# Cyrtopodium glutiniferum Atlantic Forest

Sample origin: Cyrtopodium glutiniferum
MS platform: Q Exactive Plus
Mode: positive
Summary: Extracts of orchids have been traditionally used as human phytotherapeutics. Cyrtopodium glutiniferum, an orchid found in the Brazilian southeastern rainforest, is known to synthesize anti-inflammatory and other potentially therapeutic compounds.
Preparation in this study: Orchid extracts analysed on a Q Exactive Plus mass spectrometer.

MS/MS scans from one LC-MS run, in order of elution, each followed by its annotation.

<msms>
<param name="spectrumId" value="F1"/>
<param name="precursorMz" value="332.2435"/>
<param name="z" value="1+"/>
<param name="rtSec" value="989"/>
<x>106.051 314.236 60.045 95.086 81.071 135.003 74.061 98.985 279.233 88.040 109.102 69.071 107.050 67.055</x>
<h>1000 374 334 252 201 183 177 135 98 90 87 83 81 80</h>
<ann>"C3H8NO3+" "" "C2H6NO+" "C7H11+" "C6H9+" "" "C3H8NO+" "" "" "C3H6NO2+" "C8H13+" "C5H9+" "C7H7O+" "C5H7+"</ann>
</msms>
Likely formula C17H33NO5 ([M+H]+, ion C17H34NO5+). Confidence 0.98.

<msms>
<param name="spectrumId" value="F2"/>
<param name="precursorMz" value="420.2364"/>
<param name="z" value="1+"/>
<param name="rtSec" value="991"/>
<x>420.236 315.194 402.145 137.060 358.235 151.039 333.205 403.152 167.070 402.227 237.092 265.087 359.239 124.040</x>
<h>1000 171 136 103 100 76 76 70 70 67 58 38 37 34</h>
<ann>"precursor" "C18H28NaO3+ (C3H7NO3 lost)" "" "C8H9O2+" "" "C8H7O3+" "C18H30NaO4+ (C3H5NO2 lost)" "" "C9H11O3+" "C21H33NNaO5+ (H2O lost)" "" "" "" "C6H6NO2+"</ann>
</msms>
Likely formula C21H35NO6 ([M+Na]+, ion C21H35NNaO6+). Confidence 0.93.

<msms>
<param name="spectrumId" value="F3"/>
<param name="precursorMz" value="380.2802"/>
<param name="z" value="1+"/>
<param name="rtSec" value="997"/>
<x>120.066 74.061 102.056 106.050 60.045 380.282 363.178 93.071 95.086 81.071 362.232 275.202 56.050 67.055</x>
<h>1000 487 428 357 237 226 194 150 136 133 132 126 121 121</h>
<ann>"C4H10NO3+" "C3H8NO+" "C4H8NO2+" "C3H8NO3+" "C2H6NO+" "precursor" "" "C7H9+" "C7H11+" "C6H9+" "" "C18H27O2+ (C4H11NO2 lost)" "C3H6N+" "C5H7+"</ann>
</msms>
Likely formula C22H37NO4 ([M+H]+, ion C22H38NO4+). Confidence 0.93.

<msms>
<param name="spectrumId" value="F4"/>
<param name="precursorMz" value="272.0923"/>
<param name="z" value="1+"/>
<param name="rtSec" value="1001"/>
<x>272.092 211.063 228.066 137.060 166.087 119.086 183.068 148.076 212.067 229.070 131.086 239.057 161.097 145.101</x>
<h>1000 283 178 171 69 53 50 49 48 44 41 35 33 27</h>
<ann>"precursor" "C13H9NO2+•" "C13H10NO3+ (C2H4O lost)" "C8H9O2+ (C7H5NO2 lost)" "" "C9H11+ (C6H3NO4 lost)" "C12H9NO+•" "C9H10NO+ (C6H4O3 lost)" "" "" "C10H11+ (C5H3NO4 lost)" "" "" ""</ann>
</msms>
Likely formula C15H13NO4 ([M+H]+, ion C15H14NO4+). Confidence 0.99.

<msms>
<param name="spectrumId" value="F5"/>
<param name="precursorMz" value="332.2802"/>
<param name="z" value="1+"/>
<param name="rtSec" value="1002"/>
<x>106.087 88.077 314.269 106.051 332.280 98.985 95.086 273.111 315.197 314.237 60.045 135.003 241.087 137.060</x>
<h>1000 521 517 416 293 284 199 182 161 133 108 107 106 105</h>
<ann>"C4H12NO2+" "C4H10NO+" "" "C3H8NO3+" "precursor" "" "C7H11+" "" "" "" "C2H6NO+" "" "" "C8H9O2+ (C10H29NO2 lost)"</ann>
</msms>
Composition C18H38NO4+; not identified further. Confidence 0.94.

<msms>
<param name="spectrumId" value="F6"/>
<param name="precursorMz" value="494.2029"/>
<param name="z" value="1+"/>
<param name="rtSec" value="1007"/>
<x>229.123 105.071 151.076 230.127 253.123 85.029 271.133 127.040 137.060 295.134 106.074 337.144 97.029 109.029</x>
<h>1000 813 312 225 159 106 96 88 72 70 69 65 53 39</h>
<ann>"C15H17O2+" "C8H9+" "C9H11O2+" "" "C17H17O2+" "C4H5O2+" "" "C6H7O3+" "C8H9O2+" "C19H19O3+ (C5H13NO7 lost)" "" "C21H21O4+ (C3H11NO6 lost)" "C5H5O2+" ""</ann>
</msms>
Likely formula C24H28O10 ([M+NH4]+, ion C24H32NO10+). Likely class: Stilbenes. Confidence 0.99.

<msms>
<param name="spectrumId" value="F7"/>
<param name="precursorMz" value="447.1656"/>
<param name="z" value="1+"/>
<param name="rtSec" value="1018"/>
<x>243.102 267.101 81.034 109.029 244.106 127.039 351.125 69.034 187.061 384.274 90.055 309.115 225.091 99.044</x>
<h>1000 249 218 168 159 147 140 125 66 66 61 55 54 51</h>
<ann>"C15H15O3+" "" "C5H5O+" "C6H5O2+" "" "C6H7O3+" "C21H19O5+ (C2H8O4 lost)" "C4H5O+" "C8H11O5+" "" "" "" "C15H13O2+" "C5H7O2+"</ann>
</msms>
Likely formula C23H26O9 ([M+H]+, ion C23H27O9+). Confidence 1.00.

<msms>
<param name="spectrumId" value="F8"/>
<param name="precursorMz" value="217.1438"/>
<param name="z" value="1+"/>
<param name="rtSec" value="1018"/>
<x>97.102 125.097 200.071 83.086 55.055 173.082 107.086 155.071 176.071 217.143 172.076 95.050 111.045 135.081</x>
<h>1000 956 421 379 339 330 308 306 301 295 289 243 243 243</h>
<ann>"C7H13+ (C4H8O4 lost)" "C8H13O+ (C3H8O3 lost)" "" "C6H11+ (C5H10O4 lost)" "C4H7+ (C7H14O4 lost)" "C8H13O4+ (C3H8 lost)" "C8H11+ (C3H10O4 lost)" "C8H11O3+ (C3H10O lost)" "" "precursor" "" "C6H7O+ (C5H14O3 lost)" "C6H7O2+ (C5H14O2 lost)" "C9H11O+ (C2H10O3 lost)"</ann>
</msms>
Composition C11H21O4+; not identified further. Confidence 1.00.
Possible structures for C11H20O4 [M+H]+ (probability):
  0.46 Dimethyl azelate, COC(=O)CCCCCCCC(=O)OC
  0.24 azelaic acid monoethyl ester, CCOC(=O)CCCCCCCC(=O)O
  0.30 other

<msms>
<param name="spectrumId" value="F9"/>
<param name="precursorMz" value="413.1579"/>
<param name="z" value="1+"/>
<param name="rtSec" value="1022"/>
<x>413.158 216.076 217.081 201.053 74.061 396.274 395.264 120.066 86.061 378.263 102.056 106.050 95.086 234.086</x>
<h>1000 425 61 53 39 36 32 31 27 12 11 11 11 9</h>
<ann>"precursor" "C11H13NaO3+•" "" "C10H10NaO3+" "" "" "" "" "" "" "" "" "" ""</ann>
</msms>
Likely formula C21H26O7 ([M+Na]+, ion C21H26NaO7+). Confidence 0.95.
Possible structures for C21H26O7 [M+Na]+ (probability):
  0.07 C=CCc1cc(OC)c(OC(CO)C(O)c2ccc(O)c(OC)c2)c(OC)c1 (in silico)
  0.06 C=CCc1cc(OC)c(OC(C)C(O)c2cc(O)c(O)c(OC)c2)c(OC)c1 (in silico)
  0.87 other

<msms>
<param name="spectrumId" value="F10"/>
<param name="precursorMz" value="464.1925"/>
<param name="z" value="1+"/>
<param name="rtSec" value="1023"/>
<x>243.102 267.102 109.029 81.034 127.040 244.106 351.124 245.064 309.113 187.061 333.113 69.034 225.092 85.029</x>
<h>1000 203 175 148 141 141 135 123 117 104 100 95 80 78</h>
<ann>"C15H15O3+" "C17H15O3+ (C6H15NO6 lost)" "C6H5O2+" "C5H5O+" "C6H7O3+" "" "C21H19O5+ (C2H11NO4 lost)" "" "" "C8H11O5+" "C21H17O4+ (C2H13NO5 lost)" "C4H5O+" "C15H13O2+" "C4H5O2+"</ann>
</msms>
Likely formula C23H26O9 ([M+NH4]+, ion C23H30NO9+). Confidence 1.00.

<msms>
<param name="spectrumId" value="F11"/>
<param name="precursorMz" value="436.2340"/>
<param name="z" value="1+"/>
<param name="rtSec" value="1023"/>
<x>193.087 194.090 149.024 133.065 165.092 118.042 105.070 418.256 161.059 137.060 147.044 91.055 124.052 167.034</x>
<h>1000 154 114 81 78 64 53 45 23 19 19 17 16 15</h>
<ann>"C11H13O3+" "" "C8H5O3+" "C9H9O+" "C10H13O2+" "" "C8H9+" "" "" "" "" "" "" ""</ann>
</msms>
Likely formula C23H30O7 ([M+NH4]+, ion C23H34NO7+). Confidence 1.00.
Possible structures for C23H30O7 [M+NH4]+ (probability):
  0.25 C=CCc1cc(OC)c(OC(C)C(O)c2cc(OC)c(OC)c(OC)c2)c(OC)c1
  0.09 C=CCc1cc(OC)c(OC(C)C(OC)c2cc(OC)c(O)c(OC)c2)c(OC)c1 (in silico)
  0.66 other

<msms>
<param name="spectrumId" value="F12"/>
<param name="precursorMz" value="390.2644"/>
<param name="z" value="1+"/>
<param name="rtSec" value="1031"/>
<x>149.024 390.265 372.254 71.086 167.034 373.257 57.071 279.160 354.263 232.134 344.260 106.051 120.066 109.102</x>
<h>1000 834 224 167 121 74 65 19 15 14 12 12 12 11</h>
<ann>"C8H5O3+" "precursor" "C23H34NO3+ (H2O lost)" "C5H11+" "C8H7O4+" "" "C4H9+" "" "" "" "" "" "" ""</ann>
</msms>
Composition C23H36NO4+; not identified further. Confidence 1.00.

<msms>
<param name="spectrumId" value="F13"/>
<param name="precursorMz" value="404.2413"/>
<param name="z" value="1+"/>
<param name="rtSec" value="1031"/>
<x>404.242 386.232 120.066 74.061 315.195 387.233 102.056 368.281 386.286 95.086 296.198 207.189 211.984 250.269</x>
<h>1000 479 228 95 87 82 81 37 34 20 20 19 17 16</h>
<ann>"precursor" "C21H33NNaO4+ (H2O lost)" "C4H10NO3+" "C3H8NO+" "C18H28NaO3+ (C3H7NO2 lost)" "" "C4H8NO2+" "" "" "C7H11+" "" "" "" ""</ann>
</msms>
Likely formula C21H35NO5 ([M+Na]+, ion C21H35NNaO5+). Confidence 0.98.

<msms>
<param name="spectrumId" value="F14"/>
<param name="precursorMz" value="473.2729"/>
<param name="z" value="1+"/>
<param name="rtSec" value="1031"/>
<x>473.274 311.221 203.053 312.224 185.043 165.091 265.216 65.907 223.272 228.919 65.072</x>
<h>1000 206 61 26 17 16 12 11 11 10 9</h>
<ann>"precursor" "C16H32NaO4+ (C6H10O5 lost)" "C6H12NaO6+" "" "C6H10NaO5+" "" "" "" "" "" ""</ann>
</msms>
Likely formula C22H42O9 ([M+Na]+, ion C22H42NaO9+). Confidence 0.98.

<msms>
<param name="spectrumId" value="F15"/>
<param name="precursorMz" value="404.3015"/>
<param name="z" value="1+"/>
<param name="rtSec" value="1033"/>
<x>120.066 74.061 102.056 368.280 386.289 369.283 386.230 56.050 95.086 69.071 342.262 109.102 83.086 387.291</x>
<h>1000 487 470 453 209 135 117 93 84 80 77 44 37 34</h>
<ann>"C4H10NO3+" "C3H8NO+" "C4H8NO2+" "C21H38NO4+ (2 H2O lost)" "" "" "" "C3H6N+" "C7H11+" "C5H9+" "" "C8H13+" "C6H11+" ""</ann>
</msms>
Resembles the [M+H]+ spectrum of 3-hydroxytetradecanoyl homoserine (CCCCCCCCCCCC(O)CC(=O)NC(CCO)C(=O)O, m/z 346.2588); the precursor differs by +C3H6O. That gives C21H41NO6 ([M+H]+). The scaffold is a hypothesis.

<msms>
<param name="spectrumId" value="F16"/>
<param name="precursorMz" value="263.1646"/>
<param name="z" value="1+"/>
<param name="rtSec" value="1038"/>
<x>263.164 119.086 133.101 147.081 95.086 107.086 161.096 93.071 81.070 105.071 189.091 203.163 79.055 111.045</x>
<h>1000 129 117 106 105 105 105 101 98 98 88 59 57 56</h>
<ann>"precursor" "C9H11+ (C7H12O3 lost)" "C10H13+ (C6H10O3 lost)" "C10H11O+ (C6H12O2 lost)" "C7H11+ (C9H12O3 lost)" "C8H11+ (C8H12O3 lost)" "C11H13O+ (C5H10O2 lost)" "C7H9+ (C9H14O3 lost)" "C6H9+ (C10H14O3 lost)" "C8H9+ (C8H14O3 lost)" "C12H13O2+ (C4H10O lost)" "" "C6H7+ (C10H16O3 lost)" "C6H7O2+ (C10H16O lost)"</ann>
</msms>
Composition C16H23O3+; not identified further. Confidence 1.00.
Possible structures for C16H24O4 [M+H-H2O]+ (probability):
  0.30 CC1CCCC=CC2CC(O)CC2C(O)C=CC(=O)O1
  0.70 other

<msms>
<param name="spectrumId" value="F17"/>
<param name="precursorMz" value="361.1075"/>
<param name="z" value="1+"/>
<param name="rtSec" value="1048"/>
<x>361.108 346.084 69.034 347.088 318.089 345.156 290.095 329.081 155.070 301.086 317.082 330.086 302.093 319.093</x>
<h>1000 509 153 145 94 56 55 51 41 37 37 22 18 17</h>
<ann>"precursor" "C21H14O5+•" "C4H5O+" "" "" "" "C19H14O3+•" "" "" "" "C20H13O4+ (C2H4O lost)" "" "" ""</ann>
</msms>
Composition C22H17O5+; not identified further. Confidence 0.98.
Possible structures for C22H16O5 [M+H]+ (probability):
  0.12 latinone, COC1=CC(=O)c2cc(-c3ccccc3)c3cc(O)c(OC)cc3c2C1=O
  0.04 COc1ccc(C=C2c3cccc(O)c3C(=O)c3c(O)cccc32)cc1O
  0.84 other

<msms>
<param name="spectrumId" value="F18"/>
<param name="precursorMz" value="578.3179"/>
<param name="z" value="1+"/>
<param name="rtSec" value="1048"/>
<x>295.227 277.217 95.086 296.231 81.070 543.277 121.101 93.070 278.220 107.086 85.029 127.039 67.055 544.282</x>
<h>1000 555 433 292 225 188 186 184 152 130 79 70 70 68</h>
<ann>"C18H31O3+" "C18H29O2+" "C7H11+" "" "C6H9+" "" "C9H13+" "C7H9+" "" "C8H11+" "C4H5O2+" "C6H7O3+" "C5H7+" ""</ann>
</msms>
Likely formula C27H44O12 ([M+NH4]+, ion C27H48NO12+). Confidence 0.94.

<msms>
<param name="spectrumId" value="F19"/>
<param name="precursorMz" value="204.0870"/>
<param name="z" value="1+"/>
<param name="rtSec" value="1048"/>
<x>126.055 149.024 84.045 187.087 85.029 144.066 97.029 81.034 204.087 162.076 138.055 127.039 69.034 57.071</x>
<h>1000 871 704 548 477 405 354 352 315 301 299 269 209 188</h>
<ann>"C6H8NO2+ (C2H6O3 lost)" "" "C4H6NO+ (C4H8O4 lost)" "" "C4H5O2+ (C4H9NO3 lost)" "C6H10NO3+ (C2H4O2 lost)" "C5H5O2+ (C3H9NO3 lost)" "C5H5O+ (C3H9NO4 lost)" "precursor" "C6H12NO4+ (C2H2O lost)" "C7H8NO2+ (CH6O3 lost)" "C6H7O3+ (C2H7NO2 lost)" "C4H5O+ (C4H9NO4 lost)" "C4H9+ (C4H5NO5 lost)"</ann>
</msms>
Composition C8H14NO5+; not identified further. Confidence 0.99.
Possible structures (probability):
  0.26 N-Acetyl-glucopyranosylamine, CC(=O)NC1OC(CO)C(O)C(O)C1O as [M+H-H2O]+
  0.09 CC1=NC2C(O1)OC(CO)C(O)C2O as [M+H]+
  0.05 CC(=O)OC1C(N)OC(CO)C(O)C1O as [M+H-H2O]+
  0.03 OCC1OC2OCC=NC2C(O)C1O as [M+H]+
  0.57 other

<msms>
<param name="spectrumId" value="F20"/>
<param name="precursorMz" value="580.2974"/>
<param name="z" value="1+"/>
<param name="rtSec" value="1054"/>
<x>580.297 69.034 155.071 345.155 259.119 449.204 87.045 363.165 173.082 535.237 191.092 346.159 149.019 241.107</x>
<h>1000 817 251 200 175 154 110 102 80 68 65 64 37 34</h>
<ann>"precursor" "C4H5O+" "C8H11O3+" "" "C12H19O6+" "C20H33O11+ (C6H13NO2 lost)" "C4H7O2+" "" "C8H13O4+" "" "C8H15O5+" "" "" ""</ann>
</msms>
Likely formula C26H42O13 ([M+NH4]+, ion C26H46NO13+). Confidence 0.92.
Possible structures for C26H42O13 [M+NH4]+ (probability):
  0.22 CCOC(=O)CC(C)OC(=O)CC(C)OC(=O)CC(C)OC(=O)CC(C)OC(=O)CC(C)OC(=O)CC(C)O (in silico)
  0.78 other
